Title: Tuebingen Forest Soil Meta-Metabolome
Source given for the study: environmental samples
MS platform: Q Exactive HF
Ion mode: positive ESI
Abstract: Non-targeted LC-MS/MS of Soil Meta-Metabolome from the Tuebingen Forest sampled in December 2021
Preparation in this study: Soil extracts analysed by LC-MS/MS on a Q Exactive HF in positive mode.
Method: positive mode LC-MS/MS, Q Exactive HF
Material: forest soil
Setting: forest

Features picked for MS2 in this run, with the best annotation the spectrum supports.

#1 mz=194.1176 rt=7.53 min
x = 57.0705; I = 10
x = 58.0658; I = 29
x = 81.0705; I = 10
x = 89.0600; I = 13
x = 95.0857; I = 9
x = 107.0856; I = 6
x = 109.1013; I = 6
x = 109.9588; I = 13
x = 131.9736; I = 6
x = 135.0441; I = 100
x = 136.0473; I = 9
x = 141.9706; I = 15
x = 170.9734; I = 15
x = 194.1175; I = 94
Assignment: Composition C11H16NO2+; not identified further. Confidence 0.96.
Peaks: 57.0705 C4H9+ | 58.0658 C3H8N+ | 81.0705 C6H9+ | 95.0857 C7H11+ loss of C4H5NO2 | 107.0856 C8H11+ loss of C3H5NO2 | 109.1013 C8H13+ loss of C3H3NO2 | 135.0441 C8H7O2+ loss of C3H9N | 194.1175 precursor

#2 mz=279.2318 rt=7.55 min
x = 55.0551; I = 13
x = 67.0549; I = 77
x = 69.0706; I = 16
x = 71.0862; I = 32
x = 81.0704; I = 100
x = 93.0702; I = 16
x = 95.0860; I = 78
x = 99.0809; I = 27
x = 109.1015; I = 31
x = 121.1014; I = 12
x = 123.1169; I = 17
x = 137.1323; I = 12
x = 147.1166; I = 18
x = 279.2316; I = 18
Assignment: Composition C18H31O2+; not identified further. Class: Fatty Acyls. Confidence 1.00.
Peaks: 55.0551 C4H7+ | 67.0549 C5H7+ | 69.0706 C5H9+ | 71.0862 C5H11+ | 81.0704 C6H9+ | 93.0702 C7H9+ | 95.0860 C7H11+ | 99.0809 C6H11O+ | 109.1015 C8H13+ | 121.1014 C9H13+ | 123.1169 C9H15+ | 137.1323 C10H17+ | 147.1166 C11H15+ | 279.2316 precursor

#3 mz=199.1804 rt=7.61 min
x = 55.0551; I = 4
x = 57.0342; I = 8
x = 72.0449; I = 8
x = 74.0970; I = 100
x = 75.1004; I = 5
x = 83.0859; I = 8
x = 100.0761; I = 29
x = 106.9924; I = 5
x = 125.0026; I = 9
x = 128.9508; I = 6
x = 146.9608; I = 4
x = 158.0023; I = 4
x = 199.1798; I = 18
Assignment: C11H23N2O+; most likely C11H22N2O as [M+H]+. No structure assigned. Class: Organic carbonic acids and derivatives. Confidence 0.97.
Ranked candidates for C11H22N2O [M+H]+: 3-cyclohexyl-1,1-diethylurea, CCN(CC)C(=O)NC1CCCCC1 45% | other 55%
Peaks: 55.0551 C4H7+ | 57.0342 C3H5O+ | 72.0449 C3H6NO+ | 74.0970 C4H12N+ | 83.0859 C6H11+ | 100.0761 C5H10NO+ loss of C6H13N | 199.1798 precursor

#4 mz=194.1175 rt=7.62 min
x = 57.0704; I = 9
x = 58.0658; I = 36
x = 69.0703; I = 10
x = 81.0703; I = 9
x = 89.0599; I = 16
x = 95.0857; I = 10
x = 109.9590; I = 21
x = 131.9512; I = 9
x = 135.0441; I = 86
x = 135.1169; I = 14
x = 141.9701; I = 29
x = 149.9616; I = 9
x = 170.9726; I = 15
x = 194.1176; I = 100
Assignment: Composition C11H16NO2+; not identified further. Confidence 0.96.
Peaks: 57.0704 C4H9+ | 58.0658 C3H8N+ | 69.0703 C5H9+ | 81.0703 C6H9+ | 95.0857 C7H11+ loss of C4H5NO2 | 135.0441 C8H7O2+ loss of C3H9N | 135.1169 C10H15+ loss of CHNO2 | 194.1176 precursor

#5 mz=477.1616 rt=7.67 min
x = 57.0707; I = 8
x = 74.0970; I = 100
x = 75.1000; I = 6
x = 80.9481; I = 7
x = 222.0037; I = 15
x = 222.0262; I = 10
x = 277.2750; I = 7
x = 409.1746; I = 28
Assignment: Unknown.

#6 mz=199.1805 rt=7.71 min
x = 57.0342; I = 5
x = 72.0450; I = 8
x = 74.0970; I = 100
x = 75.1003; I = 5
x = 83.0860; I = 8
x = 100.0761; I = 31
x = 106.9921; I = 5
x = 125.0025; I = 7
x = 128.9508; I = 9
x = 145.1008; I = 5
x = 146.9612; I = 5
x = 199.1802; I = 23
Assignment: C11H23N2O+; most likely C11H22N2O as [M+H]+. No structure assigned. Class: Organic carbonic acids and derivatives. Confidence 0.98.
Ranked candidates for C11H22N2O [M+H]+: 3-cyclohexyl-1,1-diethylurea, CCN(CC)C(=O)NC1CCCCC1 45% | other 55%
Peaks: 57.0342 C3H5O+ | 72.0450 C3H6NO+ | 74.0970 C4H12N+ | 83.0860 C6H11+ | 100.0761 C5H10NO+ loss of C6H13N | 199.1802 precursor

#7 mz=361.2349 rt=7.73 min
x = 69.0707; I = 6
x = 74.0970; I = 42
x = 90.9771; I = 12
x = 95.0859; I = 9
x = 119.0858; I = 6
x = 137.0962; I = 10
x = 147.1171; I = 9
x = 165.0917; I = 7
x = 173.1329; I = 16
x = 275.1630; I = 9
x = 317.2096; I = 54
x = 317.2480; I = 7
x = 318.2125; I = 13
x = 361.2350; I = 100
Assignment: Composition C20H34NaO4+; not identified further. Another ion of the same compound would help confirm this. Confidence 0.93.
Peaks: 69.0707 C5H9+ | 95.0859 C7H11+ | 119.0858 C9H11+ | 137.0962 C9H13O+ | 147.1171 C11H15+ | 165.0917 C10H13O2+ | 173.1329 C13H17+ | 275.1630 C15H24NaO3+ loss of C5H10O | 317.2096 C18H30NaO3+ loss of C2H4O | 361.2350 precursor

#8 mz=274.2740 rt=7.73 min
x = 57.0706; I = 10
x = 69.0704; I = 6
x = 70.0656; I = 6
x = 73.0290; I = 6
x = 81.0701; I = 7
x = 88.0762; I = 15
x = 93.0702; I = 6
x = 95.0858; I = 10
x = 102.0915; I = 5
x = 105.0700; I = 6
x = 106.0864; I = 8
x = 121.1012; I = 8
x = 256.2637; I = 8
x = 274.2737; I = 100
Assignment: Composition C16H36NO2+; not identified further. Confidence 1.00.
Peaks: 57.0706 C4H9+ | 69.0704 C5H9+ | 73.0290 C3H5O2+ | 81.0701 C6H9+ | 93.0702 C7H9+ | 95.0858 C7H11+ | 121.1012 C9H13+ | 256.2637 C16H34NO+ loss of H2O | 274.2737 precursor

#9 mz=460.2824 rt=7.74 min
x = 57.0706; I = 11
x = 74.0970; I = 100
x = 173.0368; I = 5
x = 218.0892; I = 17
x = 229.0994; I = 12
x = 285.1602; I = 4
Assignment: No annotation.

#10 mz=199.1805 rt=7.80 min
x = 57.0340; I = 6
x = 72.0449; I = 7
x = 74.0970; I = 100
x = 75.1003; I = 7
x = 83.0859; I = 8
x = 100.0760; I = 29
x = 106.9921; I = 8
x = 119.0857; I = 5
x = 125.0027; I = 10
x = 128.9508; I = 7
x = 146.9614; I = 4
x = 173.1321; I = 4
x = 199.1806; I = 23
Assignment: C11H23N2O+; most likely C11H22N2O as [M+H]+. No structure assigned. Class: Organic carbonic acids and derivatives. Confidence 0.96.
Ranked candidates for C11H22N2O [M+H]+: 3-cyclohexyl-1,1-diethylurea, CCN(CC)C(=O)NC1CCCCC1 45% | other 55%
Peaks: 57.0340 C3H5O+ | 72.0449 C3H6NO+ | 74.0970 C4H12N+ | 83.0859 C6H11+ | 100.0760 C5H10NO+ loss of C6H13N | 199.1806 precursor

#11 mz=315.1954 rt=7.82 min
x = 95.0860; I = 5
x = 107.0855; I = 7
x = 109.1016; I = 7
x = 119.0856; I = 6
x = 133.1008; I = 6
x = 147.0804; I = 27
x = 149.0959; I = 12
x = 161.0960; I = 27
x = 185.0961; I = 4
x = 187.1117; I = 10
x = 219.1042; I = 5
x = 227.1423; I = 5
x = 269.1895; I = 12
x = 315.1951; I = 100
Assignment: Composition C20H27O3+; not identified further. Confidence 1.00.
Peaks: 95.0860 C7H11+ | 107.0855 C8H11+ | 109.1016 C8H13+ | 119.0856 C9H11+ | 133.1008 C10H13+ | 147.0804 C10H11O+ | 149.0959 C10H13O+ | 161.0960 C11H13O+ | 185.0961 C13H13O+ | 187.1117 C13H15O+ | 269.1895 C19H25O+ loss of CH2O2 | 315.1951 precursor

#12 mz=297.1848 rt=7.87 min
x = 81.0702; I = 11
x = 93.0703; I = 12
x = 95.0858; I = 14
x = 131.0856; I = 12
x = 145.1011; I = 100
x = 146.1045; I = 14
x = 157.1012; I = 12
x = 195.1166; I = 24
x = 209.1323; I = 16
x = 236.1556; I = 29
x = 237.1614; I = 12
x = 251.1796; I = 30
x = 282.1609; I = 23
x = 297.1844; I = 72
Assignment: Composition C20H25O2+; not identified further. Class: Prenol lipids. Confidence 1.00.
Peaks: 81.0702 C6H9+ | 93.0703 C7H9+ | 95.0858 C7H11+ | 131.0856 C10H11+ | 145.1011 C11H13+ | 157.1012 C12H13+ | 195.1166 C15H15+ | 209.1323 C16H17+ loss of C4H8O2 | 236.1556 C18H20+• | 251.1796 C19H23+ loss of CH2O2 | 297.1844 precursor
